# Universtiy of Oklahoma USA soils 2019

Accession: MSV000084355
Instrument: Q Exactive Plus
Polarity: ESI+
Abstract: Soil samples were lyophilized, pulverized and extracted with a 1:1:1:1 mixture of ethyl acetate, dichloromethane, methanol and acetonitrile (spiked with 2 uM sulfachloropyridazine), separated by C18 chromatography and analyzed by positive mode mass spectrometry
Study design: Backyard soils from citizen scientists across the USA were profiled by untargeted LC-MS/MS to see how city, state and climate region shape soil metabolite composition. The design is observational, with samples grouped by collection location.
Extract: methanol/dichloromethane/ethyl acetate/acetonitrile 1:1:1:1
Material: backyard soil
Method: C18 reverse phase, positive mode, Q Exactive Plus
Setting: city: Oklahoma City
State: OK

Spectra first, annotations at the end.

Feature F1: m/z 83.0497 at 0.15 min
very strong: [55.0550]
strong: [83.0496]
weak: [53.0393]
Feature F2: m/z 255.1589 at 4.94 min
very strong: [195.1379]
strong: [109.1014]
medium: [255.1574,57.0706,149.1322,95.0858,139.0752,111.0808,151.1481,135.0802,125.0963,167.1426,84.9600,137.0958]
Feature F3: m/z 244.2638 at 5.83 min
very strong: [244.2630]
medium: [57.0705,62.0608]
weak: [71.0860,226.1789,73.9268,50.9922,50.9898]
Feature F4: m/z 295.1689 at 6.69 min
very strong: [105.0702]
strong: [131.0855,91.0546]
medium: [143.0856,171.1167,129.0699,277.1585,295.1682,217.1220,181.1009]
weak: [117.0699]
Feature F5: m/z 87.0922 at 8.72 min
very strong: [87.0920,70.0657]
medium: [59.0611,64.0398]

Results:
F1 (83.0497): Ion formula C5H7O+; adduct and structure open.
Annotated peaks: 53.0393 = C4H5+ (CH2O lost); 55.0550 = C4H7+ (CO lost); 83.0496 = C5H7O+ (precursor)
F2 (255.1589): C14H23O4+; most likely C14H22O4 as [M+H]+. No structure assigned.
Annotated peaks: 57.0706 = C4H9+; 95.0858 = C7H11+; 109.1014 = C8H13+; 111.0808 = C7H11O+; 125.0963 = C8H13O+; 135.0802 = C9H11O+; 137.0958 = C9H13O+; 139.0752 = C8H11O2+; 149.1322 = C11H17+; 151.1481 = C11H19+; 167.1426 = C11H19O+ (C3H4O3 lost); 195.1379 = C12H19O2+ (C2H4O2 lost); 255.1574 = C14H23O4+ (precursor)
F3 (244.2638): C15H34NO+; most likely C15H33NO as [M+H]+. No structure assigned.
Annotated peaks: 57.0705 = C4H9+; 62.0608 = C2H8NO+; 71.0860 = C5H11+; 244.2630 = C15H34NO+ (precursor)
Chance of each structure for C15H33NO [M+H]+: 2-(tridecan-2-ylamino)ethanol, CCCCCCCCCCCC(C)NCCO, p=0.10; not listed, p=0.90
F4 (295.1689): Ion formula C20H23O2+; adduct and structure open.
Annotated peaks: 91.0546 = C7H7+; 105.0702 = C8H9+; 117.0699 = C9H9+; 129.0699 = C10H9+; 131.0855 = C10H11+; 143.0856 = C11H11+; 171.1167 = C13H15+; 181.1009 = C14H13+; 217.1220 = C14H17O2+ (C6H6 lost); 277.1585 = C20H21O+ (H2O lost); 295.1682 = C20H23O2+ (precursor)
F5 (87.0922): Ion formula C4H11N2+; adduct and structure open.
Annotated peaks: 59.0611 = C2H7N2+ (C2H4 lost); 70.0657 = C4H8N+ (NH3 lost); 87.0920 = C4H11N2+ (precursor)
Chance of each structure for C4H10N2 [M+H]+: 3-iminobutan-2-amine, CC(=N)C(C)N, p=0.07; 2-methylcyclopropane-1,1-diamine, CC1CC1(N)N, p=0.03; not listed, p=0.90
